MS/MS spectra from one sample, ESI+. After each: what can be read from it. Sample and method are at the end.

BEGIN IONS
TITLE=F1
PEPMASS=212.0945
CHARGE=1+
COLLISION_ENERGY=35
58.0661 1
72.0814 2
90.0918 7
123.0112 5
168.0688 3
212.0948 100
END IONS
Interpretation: Composition C7H18NO4S+; not identified further. Class: Organic sulfonic acids and derivatives. Confidence 1.00. RT = 18.1 min.
Assigned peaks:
- 58.0661: C3H8N+ loss of C4H10O4S
- 72.0814: C4H10N+ loss of C3H8O4S
- 90.0918: C4H12NO+ loss of C3H6O3S
- 123.0112: C3H7O3S+ loss of C4H11NO
- 168.0688: C5H14NO3S+ loss of C2H4O
- 212.0948: C7H18NO4S+ (precursor)

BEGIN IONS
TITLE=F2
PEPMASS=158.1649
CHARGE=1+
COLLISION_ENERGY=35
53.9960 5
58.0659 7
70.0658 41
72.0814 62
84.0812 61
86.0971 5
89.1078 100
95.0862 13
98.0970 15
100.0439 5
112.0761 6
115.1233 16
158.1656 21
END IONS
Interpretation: Likely formula C8H19N3 ([M+H]+, ion C8H20N3+). Class: Organonitrogen compounds. Confidence 0.96. RT = 18.2 min.
Candidates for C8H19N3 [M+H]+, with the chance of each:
- NCC=CCNCCCCN (in silico): 15%
- CNCCCNCC=CCN (in silico): 3%
- not listed: 82%
Assigned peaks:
- 58.0659: C3H8N+ loss of C5H12N2
- 70.0658: C4H8N+ loss of C4H12N2
- 72.0814: C4H10N+ loss of C4H10N2
- 84.0812: C5H10N+ loss of C3H10N2
- 86.0971: C5H12N+ loss of C3H8N2
- 89.1078: C4H13N2+ loss of C4H7N
- 98.0970: C6H12N+ loss of C2H8N2
- 115.1233: C6H15N2+ loss of C2H5N
- 158.1656: C8H20N3+ (precursor)

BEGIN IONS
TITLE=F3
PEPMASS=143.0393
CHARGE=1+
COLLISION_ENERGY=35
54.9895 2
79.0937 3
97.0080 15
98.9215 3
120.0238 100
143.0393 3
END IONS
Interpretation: Unknown. RT = 18.3 min

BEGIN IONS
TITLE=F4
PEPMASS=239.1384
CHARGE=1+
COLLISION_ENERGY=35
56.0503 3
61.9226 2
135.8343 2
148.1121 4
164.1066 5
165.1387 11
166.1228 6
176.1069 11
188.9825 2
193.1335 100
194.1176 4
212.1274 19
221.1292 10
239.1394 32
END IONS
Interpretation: Composition C12H19N2O3+; not identified further. Class: Carboxylic acids and derivatives. Confidence 0.98. RT = 18.3 min.
Candidates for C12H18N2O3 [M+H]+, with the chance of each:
- O=C(O)C1C2CNCC(C2)C2CCCC(=O)N21: 4%
- 2-amino-6-(2-formyl-5-methylpyrrol-1-yl)hexanoic acid, Cc1ccc(C=O)n1CCCCC(N)C(=O)O (in silico): 4%
- O=C(O)C1CC2(CN1)CC1(CCCC1)NC2=O: 3%
- not listed: 89%
Assigned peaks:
- 148.1121: C10H14N+ loss of C2H5NO3
- 164.1066: C10H14NO+ loss of C2H5NO2
- 165.1387: C10H17N2+ loss of C2H2O3
- 166.1228: C10H16NO+ loss of C2H3NO2
- 176.1069: C11H14NO+ loss of CH5NO2
- 193.1335: C11H17N2O+ loss of CH2O2
- 194.1176: C11H16NO2+ loss of CH3NO
- 212.1274: C11H18NO3+ loss of HCN
- 221.1292: C12H17N2O2+ loss of H2O
- 239.1394: C12H19N2O3+ (precursor)

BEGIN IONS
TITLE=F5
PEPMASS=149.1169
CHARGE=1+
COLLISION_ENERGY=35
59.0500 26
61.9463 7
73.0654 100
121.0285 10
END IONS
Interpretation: Likely formula C7H16O3 ([M+H]+, ion C7H17O3+). Class: Organooxygen compounds. Confidence 0.98. RT = 18.5 min.
Candidates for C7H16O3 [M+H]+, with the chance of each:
- 1-(1-methoxypropan-2-yloxy)propan-2-ol, COCC(C)OCC(C)O: 21%
- 2-(2-methoxypropoxy)propan-1-ol, COC(C)COC(C)CO: 3%
- not listed: 76%
Assigned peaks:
- 59.0500: C3H7O+ loss of C4H10O2
- 73.0654: C4H9O+ loss of C3H8O2

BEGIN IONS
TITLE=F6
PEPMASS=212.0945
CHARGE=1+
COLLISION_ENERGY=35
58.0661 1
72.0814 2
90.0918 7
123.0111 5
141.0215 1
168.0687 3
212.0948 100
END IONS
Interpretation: Composition C7H18NO4S+; not identified further. Class: Organic sulfonic acids and derivatives. Confidence 1.00. RT = 18.5 min.
Assigned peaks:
- 58.0661: C3H8N+ loss of C4H10O4S
- 72.0814: C4H10N+ loss of C3H8O4S
- 90.0918: C4H12NO+ loss of C3H6O3S
- 123.0111: C3H7O3S+ loss of C4H11NO
- 141.0215: C3H9O4S+ loss of C4H9N
- 168.0687: C5H14NO3S+ loss of C2H4O
- 212.0948: C7H18NO4S+ (precursor)

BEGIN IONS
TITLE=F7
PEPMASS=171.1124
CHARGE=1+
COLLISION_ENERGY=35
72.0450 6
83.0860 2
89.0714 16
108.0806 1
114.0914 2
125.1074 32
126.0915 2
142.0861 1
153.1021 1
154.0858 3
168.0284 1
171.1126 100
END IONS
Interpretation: Composition C8H15N2O2+; not identified further. Confidence 0.99. RT = 18.6 min.
Candidates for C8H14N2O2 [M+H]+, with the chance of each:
- 1,5-diazecane-2,6-dione, O=C1CCCCNC(=O)CCN1: 10%
- not listed: 90%
Assigned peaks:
- 72.0450: C3H6NO+ loss of C5H9NO
- 83.0860: C6H11+ loss of C2H4N2O2
- 89.0714: C3H9N2O+ loss of C5H6O
- 114.0914: C6H12NO+ loss of C2H3NO
- 125.1074: C7H13N2+ loss of CH2O2
- 126.0915: C7H12NO+ loss of CH3NO
- 142.0861: C7H12NO2+ loss of CH3N
- 154.0858: C8H12NO2+ loss of NH3
- 171.1126: C8H15N2O2+ (precursor)

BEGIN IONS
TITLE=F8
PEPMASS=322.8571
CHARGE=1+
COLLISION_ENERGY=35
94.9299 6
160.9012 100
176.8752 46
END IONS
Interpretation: No confident match or formula. RT = 18.7 min

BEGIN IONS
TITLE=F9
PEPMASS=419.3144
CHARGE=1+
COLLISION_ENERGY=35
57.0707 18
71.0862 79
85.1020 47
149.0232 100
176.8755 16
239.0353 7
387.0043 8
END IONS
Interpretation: Composition C26H43O4+; not identified further. Class: Benzene and substituted derivatives. Confidence 1.00. RT = 18.8 min.
Assigned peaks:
- 57.0707: C4H9+
- 71.0862: C5H11+
- 85.1020: C6H13+
- 149.0232: C8H5O3+

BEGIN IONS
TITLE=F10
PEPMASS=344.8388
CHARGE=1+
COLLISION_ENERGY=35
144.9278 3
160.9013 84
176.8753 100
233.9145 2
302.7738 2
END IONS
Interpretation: Unassigned. RT = 18.8 min

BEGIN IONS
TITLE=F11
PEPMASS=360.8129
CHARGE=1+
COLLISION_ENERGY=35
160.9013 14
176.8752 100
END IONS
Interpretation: No annotation. RT = 18.9 min

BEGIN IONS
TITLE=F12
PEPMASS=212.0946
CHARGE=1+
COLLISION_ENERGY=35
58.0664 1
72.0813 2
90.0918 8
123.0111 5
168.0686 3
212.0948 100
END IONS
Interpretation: Composition C7H18NO4S+; not identified further. Class: Organic sulfonic acids and derivatives. Confidence 1.00. RT = 18.9 min.
Assigned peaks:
- 72.0813: C4H10N+ loss of C3H8O4S
- 90.0918: C4H12NO+ loss of C3H6O3S
- 123.0111: C3H7O3S+ loss of C4H11NO
- 168.0686: C5H14NO3S+ loss of C2H4O
- 212.0948: C7H18NO4S+ (precursor)

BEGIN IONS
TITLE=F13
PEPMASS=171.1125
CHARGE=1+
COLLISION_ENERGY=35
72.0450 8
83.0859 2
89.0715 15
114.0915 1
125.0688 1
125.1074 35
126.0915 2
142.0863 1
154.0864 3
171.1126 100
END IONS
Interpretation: Composition C8H15N2O2+; not identified further. Confidence 0.99. RT = 19.0 min.
Candidates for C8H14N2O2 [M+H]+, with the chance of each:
- 1,5-diazecane-2,6-dione, O=C1CCCCNC(=O)CCN1: 10%
- not listed: 90%
Assigned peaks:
- 72.0450: C3H6NO+ loss of C5H9NO
- 83.0859: C6H11+ loss of C2H4N2O2
- 89.0715: C3H9N2O+ loss of C5H6O
- 114.0915: C6H12NO+ loss of C2H3NO
- 125.1074: C7H13N2+ loss of CH2O2
- 126.0915: C7H12NO+ loss of CH3NO
- 142.0863: C7H12NO2+ loss of CH3N
- 154.0864: C8H12NO2+ loss of NH3
- 171.1126: C8H15N2O2+ (precursor)

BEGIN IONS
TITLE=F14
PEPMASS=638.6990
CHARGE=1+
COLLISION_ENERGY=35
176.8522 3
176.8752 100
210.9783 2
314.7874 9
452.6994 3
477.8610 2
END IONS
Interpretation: Unassigned. RT = 19.1 min

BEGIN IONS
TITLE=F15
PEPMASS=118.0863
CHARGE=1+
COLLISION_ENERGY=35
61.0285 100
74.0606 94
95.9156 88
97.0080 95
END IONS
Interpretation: Composition C5H12NO2+; not identified further. Confidence 0.96. RT = 19.2 min.
Assigned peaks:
- 61.0285: C2H5O2+ loss of C3H7N
- 74.0606: C3H8NO+ loss of C2H4O

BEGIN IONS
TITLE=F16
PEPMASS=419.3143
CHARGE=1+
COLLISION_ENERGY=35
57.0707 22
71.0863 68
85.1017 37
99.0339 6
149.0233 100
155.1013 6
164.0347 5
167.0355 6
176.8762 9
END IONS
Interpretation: Composition C26H43O4+; not identified further. Class: Benzene and substituted derivatives. Confidence 1.00. RT = 19.2 min.
Assigned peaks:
- 57.0707: C4H9+
- 71.0863: C5H11+
- 85.1017: C6H13+
- 149.0233: C8H5O3+

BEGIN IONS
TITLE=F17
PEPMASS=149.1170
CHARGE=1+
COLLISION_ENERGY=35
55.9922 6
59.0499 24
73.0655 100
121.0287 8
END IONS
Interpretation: Likely formula C7H16O3 ([M+H]+, ion C7H17O3+). Class: Organooxygen compounds. Confidence 0.98. RT = 19.2 min.
Candidates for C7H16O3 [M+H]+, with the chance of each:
- 1-(1-methoxypropan-2-yloxy)propan-2-ol, COCC(C)OCC(C)O: 21%
- 2-(2-methoxypropoxy)propan-1-ol, COC(C)COC(C)CO: 3%
- not listed: 76%
Assigned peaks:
- 59.0499: C3H7O+ loss of C4H10O2
- 73.0655: C4H9O+ loss of C3H8O2

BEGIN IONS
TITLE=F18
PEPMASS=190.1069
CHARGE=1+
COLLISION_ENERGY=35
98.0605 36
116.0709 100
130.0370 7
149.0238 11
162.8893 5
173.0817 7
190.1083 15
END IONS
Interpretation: Composition C8H16NO4+; not identified further. Class: Carboxylic acids and derivatives. Confidence 1.00. RT = 19.3 min.
Assigned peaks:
- 98.0605: C5H8NO+ loss of C3H8O3
- 116.0709: C5H10NO2+ loss of C3H6O2
- 173.0817: C8H13O4+ loss of NH3
- 190.1083: C8H16NO4+ (precursor)

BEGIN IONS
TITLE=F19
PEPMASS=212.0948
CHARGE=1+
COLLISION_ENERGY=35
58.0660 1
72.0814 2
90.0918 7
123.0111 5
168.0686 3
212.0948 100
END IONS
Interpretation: Composition C7H18NO4S+; not identified further. Class: Organic sulfonic acids and derivatives. Confidence 1.00. RT = 19.4 min.
Assigned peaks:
- 58.0660: C3H8N+ loss of C4H10O4S
- 72.0814: C4H10N+ loss of C3H8O4S
- 90.0918: C4H12NO+ loss of C3H6O3S
- 123.0111: C3H7O3S+ loss of C4H11NO
- 168.0686: C5H14NO3S+ loss of C2H4O
- 212.0948: C7H18NO4S+ (precursor)

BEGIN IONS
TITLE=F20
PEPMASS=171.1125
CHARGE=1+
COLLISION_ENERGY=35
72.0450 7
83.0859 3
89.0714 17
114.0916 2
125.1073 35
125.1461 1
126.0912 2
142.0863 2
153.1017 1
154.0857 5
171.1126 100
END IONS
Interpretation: Composition C8H15N2O2+; not identified further. Confidence 0.99. RT = 19.4 min.
Candidates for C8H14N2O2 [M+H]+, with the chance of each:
- 1,5-diazecane-2,6-dione, O=C1CCCCNC(=O)CCN1: 10%
- not listed: 90%
Assigned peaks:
- 72.0450: C3H6NO+ loss of C5H9NO
- 83.0859: C6H11+ loss of C2H4N2O2
- 89.0714: C3H9N2O+ loss of C5H6O
- 114.0916: C6H12NO+ loss of C2H3NO
- 125.1073: C7H13N2+ loss of CH2O2
- 126.0912: C7H12NO+ loss of CH3NO
- 142.0863: C7H12NO2+ loss of CH3N
- 153.1017: C8H13N2O+ loss of H2O
- 154.0857: C8H12NO2+ loss of NH3
- 171.1126: C8H15N2O2+ (precursor)

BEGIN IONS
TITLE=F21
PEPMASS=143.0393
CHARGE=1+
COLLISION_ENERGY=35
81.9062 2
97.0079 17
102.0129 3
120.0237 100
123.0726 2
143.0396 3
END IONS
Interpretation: No confident match or formula. RT = 19.5 min

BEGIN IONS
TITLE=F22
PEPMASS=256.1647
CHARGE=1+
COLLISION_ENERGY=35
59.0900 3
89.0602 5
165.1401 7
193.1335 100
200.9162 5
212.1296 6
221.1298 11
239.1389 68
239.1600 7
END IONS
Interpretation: Likely formula C12H18N2O3 ([M+NH4]+, ion C12H22N3O3+). Confidence 0.93. RT = 19.5 min.
Assigned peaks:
- 193.1335: C11H17N2O+ loss of CH5NO2
- 221.1298: C12H17N2O2+ loss of H2O + NH3
- 239.1389: C12H19N2O3+ loss of NH3

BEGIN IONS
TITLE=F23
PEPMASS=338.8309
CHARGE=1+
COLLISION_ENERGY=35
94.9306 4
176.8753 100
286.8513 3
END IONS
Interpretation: No confident match or formula. RT = 19.5 min

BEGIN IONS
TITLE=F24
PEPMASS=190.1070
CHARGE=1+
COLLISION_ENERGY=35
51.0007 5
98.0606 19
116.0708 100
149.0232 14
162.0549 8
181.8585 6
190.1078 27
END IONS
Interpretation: Composition C8H16NO4+; not identified further. Class: Carboxylic acids and derivatives. Confidence 1.00. RT = 19.7 min.
Assigned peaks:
- 98.0606: C5H8NO+ loss of C3H8O3
- 116.0708: C5H10NO2+ loss of C3H6O2
- 190.1078: C8H16NO4+ (precursor)

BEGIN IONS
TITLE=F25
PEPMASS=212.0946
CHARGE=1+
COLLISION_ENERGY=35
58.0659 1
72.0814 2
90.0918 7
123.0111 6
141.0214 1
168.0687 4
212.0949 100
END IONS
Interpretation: Composition C7H18NO4S+; not identified further. Class: Organic sulfonic acids and derivatives. Confidence 1.00. RT = 19.8 min.
Assigned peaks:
- 58.0659: C3H8N+ loss of C4H10O4S
- 72.0814: C4H10N+ loss of C3H8O4S
- 90.0918: C4H12NO+ loss of C3H6O3S
- 123.0111: C3H7O3S+ loss of C4H11NO
- 141.0214: C3H9O4S+ loss of C4H9N
- 168.0687: C5H14NO3S+ loss of C2H4O
- 212.0949: C7H18NO4S+ (precursor)

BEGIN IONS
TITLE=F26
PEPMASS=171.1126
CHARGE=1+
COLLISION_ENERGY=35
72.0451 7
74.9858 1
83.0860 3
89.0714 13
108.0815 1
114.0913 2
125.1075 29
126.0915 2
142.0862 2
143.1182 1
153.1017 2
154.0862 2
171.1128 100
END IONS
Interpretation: Composition C8H15N2O2+; not identified further. Confidence 0.99. RT = 19.8 min.
Candidates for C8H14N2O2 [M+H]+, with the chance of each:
- 1,5-diazecane-2,6-dione, O=C1CCCCNC(=O)CCN1: 10%
- not listed: 90%
Assigned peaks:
- 72.0451: C3H6NO+ loss of C5H9NO
- 83.0860: C6H11+ loss of C2H4N2O2
- 89.0714: C3H9N2O+ loss of C5H6O
- 108.0815: C7H10N+ loss of CH5NO2
- 114.0913: C6H12NO+ loss of C2H3NO
- 125.1075: C7H13N2+ loss of CH2O2
- 126.0915: C7H12NO+ loss of CH3NO
- 142.0862: C7H12NO2+ loss of CH3N
- 153.1017: C8H13N2O+ loss of H2O
- 154.0862: C8H12NO2+ loss of NH3
- 171.1128: C8H15N2O2+ (precursor)

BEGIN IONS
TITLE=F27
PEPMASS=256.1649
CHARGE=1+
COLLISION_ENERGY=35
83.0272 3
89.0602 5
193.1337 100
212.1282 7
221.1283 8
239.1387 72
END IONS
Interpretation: Likely formula C12H18N2O3 ([M+NH4]+, ion C12H22N3O3+). Confidence 0.94. RT = 19.9 min.
Assigned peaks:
- 193.1337: C11H17N2O+ loss of CH5NO2
- 212.1282: C11H18NO3+ loss of CH4N2
- 221.1283: C12H17N2O2+ loss of H2O + NH3
- 239.1387: C12H19N2O3+ loss of NH3

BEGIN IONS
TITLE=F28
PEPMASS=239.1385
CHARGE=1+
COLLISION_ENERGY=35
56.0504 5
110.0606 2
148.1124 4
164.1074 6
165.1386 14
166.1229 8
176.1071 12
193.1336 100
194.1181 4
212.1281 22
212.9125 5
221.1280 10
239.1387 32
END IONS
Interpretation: Composition C12H19N2O3+; not identified further. Class: Carboxylic acids and derivatives. Confidence 0.98. RT = 19.9 min.
Assigned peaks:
- 56.0504: C3H6N+ loss of C9H13NO3
- 148.1124: C10H14N+ loss of C2H5NO3
- 164.1074: C10H14NO+ loss of C2H5NO2
- 165.1386: C10H17N2+ loss of C2H2O3
- 166.1229: C10H16NO+ loss of C2H3NO2
- 176.1071: C11H14NO+ loss of CH5NO2
- 193.1336: C11H17N2O+ loss of CH2O2
- 212.1281: C11H18NO3+ loss of HCN
- 221.1280: C12H17N2O2+ loss of H2O
- 239.1387: C12H19N2O3+ (precursor)

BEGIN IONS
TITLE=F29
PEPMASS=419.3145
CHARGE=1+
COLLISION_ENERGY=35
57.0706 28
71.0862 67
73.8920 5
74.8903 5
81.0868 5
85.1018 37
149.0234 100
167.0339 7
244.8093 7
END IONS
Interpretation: Level 4: C26H43O4+. RT = 20.0 min.
Assigned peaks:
- 57.0706: C4H9+
- 71.0862: C5H11+
- 85.1018: C6H13+
- 149.0234: C8H5O3+
- 167.0339: C8H7O4+

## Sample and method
Organism or sample type: Mus musculus
Acquired on: Thermo Q Exactive Orbitrap
Study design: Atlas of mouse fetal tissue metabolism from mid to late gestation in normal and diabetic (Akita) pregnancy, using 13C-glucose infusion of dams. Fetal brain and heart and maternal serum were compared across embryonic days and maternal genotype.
This injection: time: embryonic day 15; genotype: wild type dam; treatment: 13C-glucose infusion of dam for 3 hours; health: normal pregnancy (euglycemic); material: fetal brain
Data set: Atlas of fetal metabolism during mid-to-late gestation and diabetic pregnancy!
